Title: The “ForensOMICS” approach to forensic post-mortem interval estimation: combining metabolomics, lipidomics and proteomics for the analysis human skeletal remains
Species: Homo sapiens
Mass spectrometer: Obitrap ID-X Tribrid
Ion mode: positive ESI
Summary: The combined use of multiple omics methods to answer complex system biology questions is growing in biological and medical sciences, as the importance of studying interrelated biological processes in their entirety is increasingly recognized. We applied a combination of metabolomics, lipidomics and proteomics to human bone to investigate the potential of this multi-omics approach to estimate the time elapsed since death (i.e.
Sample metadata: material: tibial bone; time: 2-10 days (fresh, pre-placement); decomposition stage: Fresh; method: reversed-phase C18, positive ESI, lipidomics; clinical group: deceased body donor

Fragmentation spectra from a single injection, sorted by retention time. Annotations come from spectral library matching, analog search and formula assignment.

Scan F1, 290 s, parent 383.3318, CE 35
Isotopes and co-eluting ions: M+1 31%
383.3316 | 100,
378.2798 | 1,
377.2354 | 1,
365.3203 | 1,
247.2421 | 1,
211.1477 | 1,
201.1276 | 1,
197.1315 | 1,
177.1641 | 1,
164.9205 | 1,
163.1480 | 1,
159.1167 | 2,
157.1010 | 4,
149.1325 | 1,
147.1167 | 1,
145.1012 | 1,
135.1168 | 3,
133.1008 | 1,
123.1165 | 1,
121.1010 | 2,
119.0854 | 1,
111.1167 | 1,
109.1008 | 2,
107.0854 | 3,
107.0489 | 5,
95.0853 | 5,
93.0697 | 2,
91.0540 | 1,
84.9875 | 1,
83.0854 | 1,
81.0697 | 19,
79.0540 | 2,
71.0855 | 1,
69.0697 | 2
Composition C27H43O+; not identified further. Likely class: Steroids and steroid derivatives.
Peaks: 69.0697 C5H9+; 71.0855 C5H11+; 79.0540 C6H7+; 81.0697 C6H9+; 83.0854 C6H11+; 91.0540 C7H7+; 93.0697 C7H9+; 95.0853 C7H11+; 107.0489 C7H7O+; 107.0854 C8H11+; 109.1008 C8H13+; 119.0854 C9H11+; 121.1010 C9H13+; 123.1165 C9H15+; 135.1168 C10H15+; 145.1012 C11H13+; 147.1167 C11H15+; 157.1010 C12H13+; 159.1167 C12H15+; 163.1480 C12H19+; 177.1641 C13H21+; 201.1276 C14H17O+; 211.1477 C16H19+; 247.2421 C18H31+; 365.3203 C27H41+ loss of H2O; 383.3316 precursor

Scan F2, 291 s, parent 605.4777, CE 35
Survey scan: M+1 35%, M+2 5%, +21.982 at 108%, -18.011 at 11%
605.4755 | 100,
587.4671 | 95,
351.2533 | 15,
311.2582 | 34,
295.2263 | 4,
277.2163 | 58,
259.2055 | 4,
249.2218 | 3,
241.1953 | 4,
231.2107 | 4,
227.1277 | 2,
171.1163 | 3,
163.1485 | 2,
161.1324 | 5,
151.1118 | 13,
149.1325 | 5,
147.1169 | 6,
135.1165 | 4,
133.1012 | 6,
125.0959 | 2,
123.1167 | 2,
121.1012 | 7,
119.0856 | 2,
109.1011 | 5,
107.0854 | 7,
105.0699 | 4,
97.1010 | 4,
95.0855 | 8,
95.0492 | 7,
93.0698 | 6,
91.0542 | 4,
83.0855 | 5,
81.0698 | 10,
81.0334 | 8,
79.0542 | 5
Composition C37H65O6+; not identified further. Likely class: Glycerolipids.
Peaks: 79.0542 C6H7+; 81.0334 C5H5O+; 81.0698 C6H9+; 83.0855 C6H11+; 91.0542 C7H7+; 93.0698 C7H9+; 95.0492 C6H7O+; 95.0855 C7H11+; 97.1010 C7H13+; 105.0699 C8H9+; 107.0854 C8H11+; 109.1011 C8H13+; 121.1012 C9H13+; 135.1165 C10H15+; 147.1169 C11H15+; 149.1325 C11H17+; 151.1118 C10H15O+; 161.1324 C12H17+; 231.2107 C17H27+; 241.1953 C18H25+; 259.2055 C18H27O+; 277.2163 C18H29O2+; 295.2263 C18H31O3+; 311.2582 C19H35O3+; 351.2533 C21H35O4+; 587.4671 C37H63O5+ loss of H2O; 605.4755 precursor

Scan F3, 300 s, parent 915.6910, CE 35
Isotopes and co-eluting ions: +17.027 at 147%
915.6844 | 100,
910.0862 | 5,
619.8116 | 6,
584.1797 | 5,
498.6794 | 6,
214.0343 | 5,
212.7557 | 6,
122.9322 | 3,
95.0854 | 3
Not annotated.

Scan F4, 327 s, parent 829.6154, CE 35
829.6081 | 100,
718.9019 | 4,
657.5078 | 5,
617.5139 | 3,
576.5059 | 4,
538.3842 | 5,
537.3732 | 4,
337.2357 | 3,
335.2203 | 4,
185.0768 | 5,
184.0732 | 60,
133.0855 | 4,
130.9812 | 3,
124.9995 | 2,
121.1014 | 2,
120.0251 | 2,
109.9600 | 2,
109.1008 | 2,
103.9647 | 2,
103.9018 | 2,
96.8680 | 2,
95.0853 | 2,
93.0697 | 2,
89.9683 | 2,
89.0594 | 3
No confident match or formula.

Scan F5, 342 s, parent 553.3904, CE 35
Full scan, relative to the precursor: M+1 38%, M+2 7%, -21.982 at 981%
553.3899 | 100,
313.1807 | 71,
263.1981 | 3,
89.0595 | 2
Ion C30H58NaO5S+, likely [M+Na]+ of C30H58O5S; structure open. Likely class: Carboxylic acids and derivatives. Another ion of the same compound would help confirm this.
Peaks: 313.1807 C15H30NaO3S+; 553.3899 precursor

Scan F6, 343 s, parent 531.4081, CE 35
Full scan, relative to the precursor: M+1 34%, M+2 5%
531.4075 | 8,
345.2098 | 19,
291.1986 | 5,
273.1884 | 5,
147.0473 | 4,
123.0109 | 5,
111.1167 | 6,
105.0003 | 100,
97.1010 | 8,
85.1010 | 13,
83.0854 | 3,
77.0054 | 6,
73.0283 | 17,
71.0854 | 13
[M+H]+ of C30H58O5S; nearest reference C(=O)(CCSCCC(=O)OCCCCCCCCCCCC)OCCCCCCC(O)CCCCC, or a close isomer. Chain, branch and double-bond positions are not determined. (Carboxylic acids and derivatives).
Peaks: 71.0854 C5H11+; 73.0283 C3H5O2+; 77.0054 C2H5OS+; 83.0854 C6H11+; 85.1010 C6H13+; 97.1010 C7H13+; 105.0003 C3H5O2S+; 111.1167 C8H15+; 123.0109 C3H7O3S+; 273.1884 C15H29O2S+; 291.1986 C15H31O3S+; 345.2098 C18H33O4S+; 531.4075 precursor

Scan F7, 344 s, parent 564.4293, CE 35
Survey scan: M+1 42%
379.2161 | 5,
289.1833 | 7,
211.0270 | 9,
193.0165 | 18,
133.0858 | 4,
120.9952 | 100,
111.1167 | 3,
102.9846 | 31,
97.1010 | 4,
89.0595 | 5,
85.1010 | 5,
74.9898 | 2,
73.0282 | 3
Composition C30H62NO6S+; not identified further.
Peaks: 85.1010 C6H13+; 102.9846 C3H3O2S+; 120.9952 C3H5O3S+; 193.0165 C6H9O5S+; 211.0270 C6H11O6S+; 289.1833 C15H29O3S+; 379.2161 C18H35O6S+

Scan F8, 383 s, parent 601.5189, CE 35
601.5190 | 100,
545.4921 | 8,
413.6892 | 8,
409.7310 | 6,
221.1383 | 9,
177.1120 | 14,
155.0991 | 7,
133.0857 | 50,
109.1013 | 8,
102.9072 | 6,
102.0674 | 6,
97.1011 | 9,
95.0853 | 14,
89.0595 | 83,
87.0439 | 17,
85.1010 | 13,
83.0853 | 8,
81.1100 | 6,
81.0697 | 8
Composition C39H69O4+; not identified further. Another ion of the same compound would help confirm this.
Peaks: 81.0697 C6H9+; 83.0853 C6H11+; 85.1010 C6H13+; 87.0439 C4H7O2+; 95.0853 C7H11+; 97.1011 C7H13+; 109.1013 C8H13+; 545.4921 C36H65O3+ loss of C3H4O; 601.5190 precursor

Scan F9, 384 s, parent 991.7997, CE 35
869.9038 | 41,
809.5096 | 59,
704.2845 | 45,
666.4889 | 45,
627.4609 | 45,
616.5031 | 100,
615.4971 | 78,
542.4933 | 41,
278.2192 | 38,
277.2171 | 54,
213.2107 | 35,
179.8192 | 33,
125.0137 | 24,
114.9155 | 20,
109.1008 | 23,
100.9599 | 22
No annotation.

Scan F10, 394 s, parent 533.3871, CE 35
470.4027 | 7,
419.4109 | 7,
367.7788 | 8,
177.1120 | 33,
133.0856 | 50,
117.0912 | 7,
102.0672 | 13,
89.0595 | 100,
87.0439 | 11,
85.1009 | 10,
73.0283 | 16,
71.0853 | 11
Formula only (level 4): ion C29H57O6S+; adduct uncertain.
Peaks: 71.0853 C5H11+; 73.0283 C3H5O2+; 85.1009 C6H13+; 87.0439 C4H7O2+; 117.0912 C6H13O2+

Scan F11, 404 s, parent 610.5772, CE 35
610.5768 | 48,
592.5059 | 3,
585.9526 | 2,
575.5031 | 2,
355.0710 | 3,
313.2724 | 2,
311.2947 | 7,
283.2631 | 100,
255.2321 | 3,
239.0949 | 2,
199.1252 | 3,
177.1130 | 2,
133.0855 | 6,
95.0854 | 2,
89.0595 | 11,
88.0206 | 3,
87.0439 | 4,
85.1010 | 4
Composition C38H76NO4+; not identified further.
Peaks: 283.2631 C18H35O2+; 311.2947 C20H39O2+; 610.5768 precursor

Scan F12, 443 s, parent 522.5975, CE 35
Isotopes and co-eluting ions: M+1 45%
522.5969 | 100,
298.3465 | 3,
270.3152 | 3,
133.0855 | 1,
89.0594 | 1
Composition C36H76N+; not identified further. Likely class: Organonitrogen compounds.
Peaks: 270.3152 C18H40N+; 298.3465 C20H44N+; 522.5969 precursor

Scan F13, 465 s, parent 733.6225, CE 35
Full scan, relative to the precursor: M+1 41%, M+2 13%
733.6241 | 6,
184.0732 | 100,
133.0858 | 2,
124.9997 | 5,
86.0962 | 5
Fragments are those of a sphingomyelin. Mass fits SM 36:0;O2, C41H85N2O6P, as [M+H]+.
Peaks: 86.0962 C5H12N+; 124.9997 C2H6O4P+; 184.0732 C5H15NO4P+; 733.6241 precursor

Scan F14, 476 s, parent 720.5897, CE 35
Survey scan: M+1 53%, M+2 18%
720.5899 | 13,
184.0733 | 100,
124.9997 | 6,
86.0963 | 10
Composition C40H83NO7P+; not identified further. Likely class: Glycerophospholipids.
Peaks: 86.0963 C5H12N+; 124.9997 C2H6O4P+; 184.0733 C5H15NO4P+; 720.5899 precursor

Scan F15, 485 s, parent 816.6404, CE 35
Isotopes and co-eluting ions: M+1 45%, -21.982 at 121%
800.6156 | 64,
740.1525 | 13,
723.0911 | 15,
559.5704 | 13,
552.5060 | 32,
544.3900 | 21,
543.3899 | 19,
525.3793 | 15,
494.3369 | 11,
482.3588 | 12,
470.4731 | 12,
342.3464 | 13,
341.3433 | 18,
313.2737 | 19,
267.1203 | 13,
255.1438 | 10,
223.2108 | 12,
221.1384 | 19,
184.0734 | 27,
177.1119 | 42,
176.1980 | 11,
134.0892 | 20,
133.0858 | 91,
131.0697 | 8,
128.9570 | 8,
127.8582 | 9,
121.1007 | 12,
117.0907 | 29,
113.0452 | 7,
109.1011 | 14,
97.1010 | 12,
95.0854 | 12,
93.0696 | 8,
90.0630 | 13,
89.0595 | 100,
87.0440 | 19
Ion C42H90NO13+, likely [M+NH4]+ of C42H86O13; structure open. Likely class: Organooxygen compounds.
Peaks: 87.0440 C4H7O2+; 89.0595 C4H9O2+; 93.0696 C7H9+; 95.0854 C7H11+; 97.1010 C7H13+; 109.1011 C8H13+; 117.0907 C6H13O2+; 121.1007 C9H13+; 131.0697 C6H11O3+; 177.1119 C8H17O4+; 184.0734 C9H12O4+•; 221.1384 C10H21O5+; 255.1438 C10H23O7+; 313.2737 C19H37O3+
Candidates for C42H86O13 [M+NH4]+, with the chance of each: CCCCCCCCCCCCCCCCCCOCCOCCOCCOCCOCCOCCOCCOCCOCCOCCOCCOCCO, p=0.50; CCCCCCCCC(CCCCCCCC)COCCOCCOCCOCCOCCOCCOCCOCCOCCOCCOCCOCCO, p=0.03; something else, p=0.47

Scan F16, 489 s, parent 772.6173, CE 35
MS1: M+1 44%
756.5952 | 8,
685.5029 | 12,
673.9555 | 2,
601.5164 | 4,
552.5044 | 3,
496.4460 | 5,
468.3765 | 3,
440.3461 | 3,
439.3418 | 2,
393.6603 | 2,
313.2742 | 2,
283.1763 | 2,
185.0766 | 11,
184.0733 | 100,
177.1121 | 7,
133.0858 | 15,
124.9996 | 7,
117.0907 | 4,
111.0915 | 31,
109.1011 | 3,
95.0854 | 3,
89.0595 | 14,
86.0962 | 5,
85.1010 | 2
Level 3: PC O-36:2 | C44H86NO7P | [M+H]+.
Peaks: 86.0962 C5H12N+; 124.9996 C2H6O4P+; 184.0733 C5H15NO4P+

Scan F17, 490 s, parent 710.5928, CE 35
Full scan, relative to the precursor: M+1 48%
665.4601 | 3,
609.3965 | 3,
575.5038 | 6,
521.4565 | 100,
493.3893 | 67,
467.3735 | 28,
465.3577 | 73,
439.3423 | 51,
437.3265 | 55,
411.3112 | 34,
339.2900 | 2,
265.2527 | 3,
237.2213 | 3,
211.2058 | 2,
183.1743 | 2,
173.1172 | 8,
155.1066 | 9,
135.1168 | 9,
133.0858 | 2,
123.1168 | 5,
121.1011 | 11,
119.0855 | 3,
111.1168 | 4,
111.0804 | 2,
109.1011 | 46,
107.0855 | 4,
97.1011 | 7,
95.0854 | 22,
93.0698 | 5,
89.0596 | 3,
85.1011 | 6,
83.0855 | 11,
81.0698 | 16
Tentative composition C42H80NO7+. Another ion of the same compound would help confirm this.
Peaks: 81.0698 C6H9+; 83.0855 C6H11+; 85.1011 C6H13+; 93.0698 C7H9+; 95.0854 C7H11+; 97.1011 C7H13+; 107.0855 C8H11+; 109.1011 C8H13+; 121.1011 C9H13+; 123.1168 C9H15+; 135.1168 C10H15+; 155.1066 C9H15O2+; 173.1172 C9H17O3+; 411.3112 C24H43O5+; 437.3265 C26H45O5+; 439.3423 C26H47O5+; 465.3577 C28H49O5+; 467.3735 C28H51O5+; 493.3893 C30H53O5+; 521.4565 C33H61O4+; 575.5038 C37H67O4+

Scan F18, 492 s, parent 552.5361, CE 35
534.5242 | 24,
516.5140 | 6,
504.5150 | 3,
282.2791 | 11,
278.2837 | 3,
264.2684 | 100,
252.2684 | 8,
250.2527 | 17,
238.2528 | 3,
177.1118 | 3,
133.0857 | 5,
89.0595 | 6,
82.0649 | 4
Level 3: C35H69NO3 | [M+H]+ | Cer 18:1;O2/17:0 or isomer. Belongs to ceramide.
Peaks: 252.2684 C17H34N+; 264.2684 C18H34N+; 282.2791 C18H36NO+; 504.5150 C34H66NO+ loss of CH4O2; 516.5140 C35H66NO+ loss of 2 H2O; 534.5242 C35H68NO2+ loss of H2O
